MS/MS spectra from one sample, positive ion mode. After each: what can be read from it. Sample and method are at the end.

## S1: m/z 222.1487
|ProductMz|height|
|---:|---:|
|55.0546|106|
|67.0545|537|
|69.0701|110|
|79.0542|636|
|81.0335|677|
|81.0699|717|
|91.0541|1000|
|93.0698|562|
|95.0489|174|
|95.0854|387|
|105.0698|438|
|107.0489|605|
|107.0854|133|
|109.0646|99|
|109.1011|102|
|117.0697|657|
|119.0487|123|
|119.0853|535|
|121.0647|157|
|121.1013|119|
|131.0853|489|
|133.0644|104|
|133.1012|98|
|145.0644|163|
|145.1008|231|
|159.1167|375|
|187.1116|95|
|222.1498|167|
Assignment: The ion is C13H20NO2+. (p = 0.93). It comes off at 3.0 min.
Annotated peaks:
- 222.1498 C13H20NO2+ precursor
- 187.1116 C13H15O+
- 159.1167 C12H15+
- 145.1008 C11H13+
- 145.0644 C10H9O+
- 133.1012 C10H13+
- 133.0644 C9H9O+
- 131.0853 C10H11+
- 121.0647 C8H9O+
- 119.0853 C9H11+
- 119.0487 C8H7O+
- 117.0697 C9H9+
- 109.1011 C8H13+
- 109.0646 C7H9O+
- 107.0854 C8H11+
- 107.0489 C7H7O+
- 105.0698 C8H9+
- 95.0854 C7H11+
- 95.0489 C6H7O+
- 93.0698 C7H9+
- 91.0541 C7H7+
- 81.0699 C6H9+
- 81.0335 C5H5O+
- 79.0542 C6H7+
- 69.0701 C5H9+
- 67.0545 C5H7+
- 55.0546 C4H7+

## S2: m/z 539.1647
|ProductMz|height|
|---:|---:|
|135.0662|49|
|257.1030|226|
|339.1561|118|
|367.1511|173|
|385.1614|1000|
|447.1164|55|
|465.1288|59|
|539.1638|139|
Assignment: Unassigned. It comes off at 3.0 min.

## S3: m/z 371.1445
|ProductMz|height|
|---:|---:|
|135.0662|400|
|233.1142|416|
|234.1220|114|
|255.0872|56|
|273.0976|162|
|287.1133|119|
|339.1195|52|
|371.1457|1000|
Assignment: Not annotated. It comes off at 3.0 min.

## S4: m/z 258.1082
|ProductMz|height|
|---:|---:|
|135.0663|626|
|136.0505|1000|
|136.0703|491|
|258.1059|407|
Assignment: No annotation. It comes off at 2.8 min.

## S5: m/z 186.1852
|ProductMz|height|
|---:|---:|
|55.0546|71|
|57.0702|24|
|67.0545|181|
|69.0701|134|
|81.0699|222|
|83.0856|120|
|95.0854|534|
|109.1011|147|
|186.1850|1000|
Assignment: The ion is C11H24NO+. (p = 1.00). It comes off at 3.0 min.
Annotated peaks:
- 186.1850 C11H24NO+ precursor
- 109.1011 C8H13+
- 95.0854 C7H11+
- 83.0856 C6H11+
- 81.0699 C6H9+
- 69.0701 C5H9+
- 67.0545 C5H7+
- 57.0702 C4H9+
- 55.0546 C4H7+

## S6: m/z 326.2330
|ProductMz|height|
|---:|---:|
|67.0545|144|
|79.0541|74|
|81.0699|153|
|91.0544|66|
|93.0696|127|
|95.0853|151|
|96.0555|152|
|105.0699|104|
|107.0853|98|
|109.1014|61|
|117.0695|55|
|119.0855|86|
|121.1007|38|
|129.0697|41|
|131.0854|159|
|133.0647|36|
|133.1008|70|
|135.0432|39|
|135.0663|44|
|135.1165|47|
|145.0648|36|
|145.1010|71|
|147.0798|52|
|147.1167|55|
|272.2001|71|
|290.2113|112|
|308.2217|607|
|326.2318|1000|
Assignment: Ion formula probably C18H32NO4+. (p = 0.70). It comes off at 3.2 min.
Annotated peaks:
- 326.2318 C18H32NO4+ precursor
- 308.2217 C18H30NO3+
- 290.2113 C18H28NO2+
- 272.2001 C18H26NO+
- 147.1167 C11H15+
- 147.0798 C10H11O+
- 145.1010 C11H13+
- 145.0648 C10H9O+
- 135.1165 C10H15+
- 135.0432 C8H7O2+
- 133.1008 C10H13+
- 133.0647 C9H9O+
- 131.0854 C10H11+
- 129.0697 C10H9+
- 119.0855 C9H11+
- 117.0695 C9H9+
- 109.1014 C8H13+
- 107.0853 C8H11+
- 105.0699 C8H9+
- 95.0853 C7H11+
- 93.0696 C7H9+
- 91.0544 C7H7+
- 81.0699 C6H9+
- 79.0541 C6H7+
- 67.0545 C5H7+

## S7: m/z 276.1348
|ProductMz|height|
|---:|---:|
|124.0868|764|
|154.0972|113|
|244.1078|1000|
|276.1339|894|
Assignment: Likely formula C14H17N3O3 ([M+H]+, ion C14H18N3O3+). Class: Benzodioxoles. (p = 0.94). It comes off at 2.7 min.
Annotated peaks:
- 276.1339 C14H18N3O3+ precursor
- 244.1078 C13H14N3O2+
- 154.0972 C7H12N3O+
- 124.0868 C6H10N3+

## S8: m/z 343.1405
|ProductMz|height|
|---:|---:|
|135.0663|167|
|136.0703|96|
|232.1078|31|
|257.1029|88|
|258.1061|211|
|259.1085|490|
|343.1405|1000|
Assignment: Unassigned. It comes off at 3.2 min.

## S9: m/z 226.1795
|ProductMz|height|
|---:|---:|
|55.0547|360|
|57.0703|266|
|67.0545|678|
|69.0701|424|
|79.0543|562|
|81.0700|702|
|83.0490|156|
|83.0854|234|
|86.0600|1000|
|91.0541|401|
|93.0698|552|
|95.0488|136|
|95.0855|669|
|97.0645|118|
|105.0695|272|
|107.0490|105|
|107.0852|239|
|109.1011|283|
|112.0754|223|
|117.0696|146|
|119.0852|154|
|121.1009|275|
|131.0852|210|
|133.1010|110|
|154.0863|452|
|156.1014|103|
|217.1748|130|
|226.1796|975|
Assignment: The ion is C13H24NO2+. (p = 1.00). It comes off at 2.9 min.
Annotated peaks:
- 226.1796 C13H24NO2+ precursor
- 156.1014 C8H14NO2+
- 154.0863 C8H12NO2+
- 133.1010 C10H13+
- 131.0852 C10H11+
- 119.0852 C9H11+
- 117.0696 C9H9+
- 112.0754 C6H10NO+
- 109.1011 C8H13+
- 107.0852 C8H11+
- 107.0490 C7H7O+
- 105.0695 C8H9+
- 97.0645 C6H9O+
- 95.0855 C7H11+
- 95.0488 C6H7O+
- 93.0698 C7H9+
- 91.0541 C7H7+
- 86.0600 C4H8NO+
- 83.0854 C6H11+
- 83.0490 C5H7O+
- 81.0700 C6H9+
- 79.0543 C6H7+
- 69.0701 C5H9+
- 67.0545 C5H7+
- 57.0703 C4H9+
- 55.0547 C4H7+

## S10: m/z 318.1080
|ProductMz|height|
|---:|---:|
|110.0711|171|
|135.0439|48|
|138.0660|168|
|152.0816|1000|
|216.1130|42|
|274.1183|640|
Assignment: Ion formula probably C15H16N3O5+. This ion alone may not settle the call. (p = 0.80). It comes off at 3.1 min.
Annotated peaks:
- 274.1183 C14H16N3O3+
- 216.1130 C12H14N3O+
- 152.0816 C7H10N3O+
- 138.0660 C6H8N3O+
- 135.0439 C8H7O2+
- 110.0711 C5H8N3+

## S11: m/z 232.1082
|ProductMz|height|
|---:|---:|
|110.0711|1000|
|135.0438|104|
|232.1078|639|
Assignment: Likely formula C12H13N3O2 ([M+H]+, ion C12H14N3O2+). Class: Benzodioxoles. (p = 0.98). It comes off at 2.9 min.
Structure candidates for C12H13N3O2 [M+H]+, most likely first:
- Preclathridine A, Cn1cc(Cc2ccc3c(c2)OCO3)nc1N 0.22
- 4-(1,3-benzodioxol-5-ylmethyl)-5-methyl-1H-imidazol-2-amine, Cc1[nH]c(N)nc1Cc1ccc2c(c1)OCO2 0.22
- none of these 0.56
Annotated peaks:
- 232.1078 C12H14N3O2+ precursor
- 135.0438 C8H7O2+
- 110.0711 C5H8N3+

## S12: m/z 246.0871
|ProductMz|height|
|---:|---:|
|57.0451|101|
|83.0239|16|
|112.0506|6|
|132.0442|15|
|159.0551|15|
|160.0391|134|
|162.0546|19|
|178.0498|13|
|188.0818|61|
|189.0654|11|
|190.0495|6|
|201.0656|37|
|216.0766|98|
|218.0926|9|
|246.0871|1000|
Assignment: The ion is C12H12N3O3+. Class: Carboxylic acids and derivatives. (p = 1.00). It comes off at 2.7 min.
Annotated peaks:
- 246.0871 C12H12N3O3+ precursor
- 218.0926 C11H12N3O2+
- 216.0766 C11H10N3O2+
- 201.0656 C11H9N2O2+
- 190.0495 C10H8NO3+
- 189.0654 C10H9N2O2+
- 188.0818 C10H10N3O+
- 178.0498 C9H8NO3+
- 162.0546 C9H8NO2+
- 160.0391 C9H6NO2+
- 159.0551 C9H7N2O+
- 132.0442 C8H6NO+
- 112.0506 C4H6N3O+
- 83.0239 C3H3N2O+
- 57.0451 C2H5N2+

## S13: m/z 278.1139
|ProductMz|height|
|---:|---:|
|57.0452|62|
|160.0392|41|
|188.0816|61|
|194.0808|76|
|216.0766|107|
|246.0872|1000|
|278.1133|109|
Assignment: Likely formula C13H15N3O4 ([M+H]+, ion C13H16N3O4+). (p = 0.99). It comes off at 2.7 min.
Annotated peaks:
- 278.1133 C13H16N3O4+ precursor
- 246.0872 C12H12N3O3+
- 216.0766 C11H10N3O2+
- 194.0808 C10H12NO3+
- 188.0816 C10H10N3O+
- 160.0392 C9H6NO2+
- 57.0452 C2H5N2+

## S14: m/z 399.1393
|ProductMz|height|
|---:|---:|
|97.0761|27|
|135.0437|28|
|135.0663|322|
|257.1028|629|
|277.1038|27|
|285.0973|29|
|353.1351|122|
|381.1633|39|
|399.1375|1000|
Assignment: Unassigned. It comes off at 3.2 min.

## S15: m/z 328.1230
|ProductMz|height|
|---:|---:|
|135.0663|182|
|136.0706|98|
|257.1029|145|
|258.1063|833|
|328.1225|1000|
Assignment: Unassigned. It comes off at 2.7 min.

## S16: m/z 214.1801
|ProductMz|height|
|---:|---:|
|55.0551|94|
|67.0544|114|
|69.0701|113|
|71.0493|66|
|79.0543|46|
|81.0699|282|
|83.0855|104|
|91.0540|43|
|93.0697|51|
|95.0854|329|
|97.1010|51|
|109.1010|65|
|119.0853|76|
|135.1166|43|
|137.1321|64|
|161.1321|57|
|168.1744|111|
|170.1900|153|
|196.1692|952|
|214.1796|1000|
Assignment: Level 3: related to the [M+H]+ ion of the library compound, CCCC(C)CC(CN)CC(=O)O, with +C2H2 (+26.0157 Da). That gives C12H23NO2 ([M+H]+). The formula is firmer than the structure. It comes off at 3.1 min.
Annotated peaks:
- 214.1796 C12H24NO2+ precursor
- 196.1692 C12H22NO+
- 161.1321 C12H17+
- 137.1321 C10H17+
- 135.1166 C10H15+
- 119.0853 C9H11+
- 109.1010 C8H13+
- 97.1010 C7H13+
- 95.0854 C7H11+
- 93.0697 C7H9+
- 83.0855 C6H11+
- 81.0699 C6H9+
- 79.0543 C6H7+
- 71.0493 C4H7O+
- 69.0701 C5H9+
- 67.0544 C5H7+
- 55.0551 C4H7+

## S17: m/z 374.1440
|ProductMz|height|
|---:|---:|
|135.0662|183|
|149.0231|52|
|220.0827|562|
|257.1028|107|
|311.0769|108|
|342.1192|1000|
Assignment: Unknown. It comes off at 2.9 min.

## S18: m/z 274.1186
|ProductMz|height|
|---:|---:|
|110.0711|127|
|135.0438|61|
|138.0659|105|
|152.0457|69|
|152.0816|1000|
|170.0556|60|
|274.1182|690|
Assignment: Ion formula probably C14H16N3O3+. This ion alone may not settle the call. (p = 0.79). It comes off at 3.1 min.
Annotated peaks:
- 274.1182 C14H16N3O3+ precursor
- 170.0556 C6H8N3O3+
- 152.0816 C7H10N3O+
- 152.0457 C6H6N3O2+
- 138.0659 C6H8N3O+
- 135.0438 C8H7O2+
- 110.0711 C5H8N3+

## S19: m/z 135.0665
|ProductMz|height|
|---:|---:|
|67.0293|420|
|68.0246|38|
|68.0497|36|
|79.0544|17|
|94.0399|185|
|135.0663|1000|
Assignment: The ion is C6H7N4+. (p = 1.00). It comes off at 2.7 min.
Annotated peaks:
- 135.0663 C6H7N4+ precursor
- 94.0399 C4H4N3+
- 68.0497 C4H6N+
- 67.0293 C3H3N2+

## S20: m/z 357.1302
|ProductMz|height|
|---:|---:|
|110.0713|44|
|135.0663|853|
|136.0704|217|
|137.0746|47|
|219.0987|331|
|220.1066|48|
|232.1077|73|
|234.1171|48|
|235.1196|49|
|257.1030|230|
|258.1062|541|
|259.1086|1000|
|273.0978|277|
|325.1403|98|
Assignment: No confident match or formula. It comes off at 3.2 min.

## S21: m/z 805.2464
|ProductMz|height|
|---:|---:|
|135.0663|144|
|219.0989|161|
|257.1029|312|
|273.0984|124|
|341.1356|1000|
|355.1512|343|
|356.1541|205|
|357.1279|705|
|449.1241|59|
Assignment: Unassigned. It comes off at 3.2 min.

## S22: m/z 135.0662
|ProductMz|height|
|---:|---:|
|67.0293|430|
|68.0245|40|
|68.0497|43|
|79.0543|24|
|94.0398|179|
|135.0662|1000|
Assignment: The ion is C6H7N4+. (p = 1.00). It comes off at 3.1 min.
Annotated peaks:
- 135.0662 C6H7N4+ precursor
- 94.0398 C4H4N3+
- 68.0497 C4H6N+
- 67.0293 C3H3N2+

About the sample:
Source given for the study: environmental samples
Acquired on: Q Exactive
Method: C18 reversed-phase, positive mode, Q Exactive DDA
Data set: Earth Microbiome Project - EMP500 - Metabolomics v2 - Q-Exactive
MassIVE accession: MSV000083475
